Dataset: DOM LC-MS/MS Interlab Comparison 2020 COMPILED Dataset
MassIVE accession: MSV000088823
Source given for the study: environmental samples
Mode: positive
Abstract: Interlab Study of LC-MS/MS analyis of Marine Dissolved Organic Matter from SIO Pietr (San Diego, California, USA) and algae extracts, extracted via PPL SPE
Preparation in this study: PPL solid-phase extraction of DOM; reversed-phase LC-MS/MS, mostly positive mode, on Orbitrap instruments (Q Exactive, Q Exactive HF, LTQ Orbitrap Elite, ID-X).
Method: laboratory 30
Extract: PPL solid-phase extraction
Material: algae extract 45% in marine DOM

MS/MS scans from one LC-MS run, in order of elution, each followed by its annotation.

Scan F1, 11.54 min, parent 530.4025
strong (>30%): 97.101 [C7H13+] 125.095 [C8H13O+] 203.127 [C10H19O4+] 259.153 [C13H23O5+] 311.256 [C19H35O3+] 495.365 [C29H51O6+ (loss of H2O + NH3)]
medium (5-30%): 67.054 [C5H7+] 69.070 [C5H9+] 81.070 [C6H9+] 83.085 [C6H11+] 93.069 [C7H9+] 95.085 [C7H11+] 107.085 [C8H11+] 109.101 [C8H13+] 121.100 [C9H13+] 135.080 [C9H11O+] 135.116 [C10H15+] 153.090 [C9H13O2+] 189.112 [C9H17O4+] 211.131 [C12H19O3+] 227.126 [C12H19O4+] 309.240 [C19H33O3+]
Annotation: C29H56NO7+; most likely C29H52O7 as [M+NH4]+. No structure assigned. Likely class: Glycerolipids. Estimated probability 0.99.

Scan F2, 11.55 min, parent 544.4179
strong (>30%): 95.085 [C7H11+] 109.101 [C8H13+] 277.215 [C18H29O2+] 309.241 [C19H33O3+]
medium (5-30%): 67.054 [C5H7+] 69.069 [C5H9+] 71.085 [C5H11+] 81.070 [C6H9+] 83.085 [C6H11+] 93.070 [C7H9+] 97.101 [C7H13+] 99.080 [C6H11O+] 107.085 [C8H11+] 121.100 [C9H13+] 125.095 [C8H13O+] 133.101 [C10H13+] 135.116 [C10H15+] 137.096 [C9H13O+] 139.111 [C9H15O+] 203.127 [C10H19O4+] 291.230 [C19H31O2+] 323.256 [C20H35O3+]
Annotation: Ion formula probably C30H58NO7+. Estimated probability 0.72.

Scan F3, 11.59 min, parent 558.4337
strong (>30%): 89.059 133.085
medium (5-30%): 57.070 [C4H9+] 71.085 [C5H11+] 71.926 73.028 [C3H5O2+] 73.064 [C4H9O+] 80.054 85.101 [C6H13+] 87.044 [C4H7O2+] 90.063 102.067 134.088 177.111
weak (<5%): 71.922 83.085 97.101 117.090 [C6H13O2+] 124.080 221.136
Annotation: Composition C31H60NO7+; not identified further. This ion alone may not settle the call. Estimated probability 0.95.

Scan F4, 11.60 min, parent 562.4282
strong (>30%): 109.101 [C8H13+] 155.106 [C9H15O2+] 173.116 [C9H17O3+] 289.163 [C14H25O6+] 313.272 [C19H37O3+] 527.392 [C30H55O7+ (loss of H2O + NH3)]
medium (5-30%): 57.070 [C4H9+] 67.054 [C5H7+] 71.085 [C5H11+] 71.898 81.069 [C6H9+] 83.085 [C6H11+] 85.101 [C6H13+] 95.085 [C7H11+] 97.101 [C7H13+] 119.085 [C9H11+] 137.095 [C9H13O+] 147.080 [C10H11O+] 165.090 [C10H13O2+] 183.101 [C10H15O3+] 215.126 [C11H19O4+] 239.236 [C16H31O+]
Annotation: C30H60NO8+; most likely C30H56O8 as [M+NH4]+. No structure assigned. Estimated probability 1.00.

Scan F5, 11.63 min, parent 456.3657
strong (>30%): 137.095 [C9H13O+] 141.127 [C9H17O+] 165.090 [C10H13O2+]
medium (5-30%): 57.070 [C4H9+] 67.054 [C5H7+] 69.069 [C5H9+] 71.085 [C5H11+] 81.069 [C6H9+] 83.085 [C6H11+] 85.101 [C6H13+] 93.069 [C7H9+] 95.085 [C7H11+] 97.101 [C7H13+] 107.085 [C8H11+] 109.101 [C8H13+] 119.085 [C9H11+] 121.100 [C9H13+] 123.080 [C8H11O+] 123.116 [C9H15+] 133.100 [C10H13+] 147.080 [C10H11O+] 183.101 [C10H15O3+]
Annotation: Ion formula probably C26H50NO5+. Estimated probability 0.54.
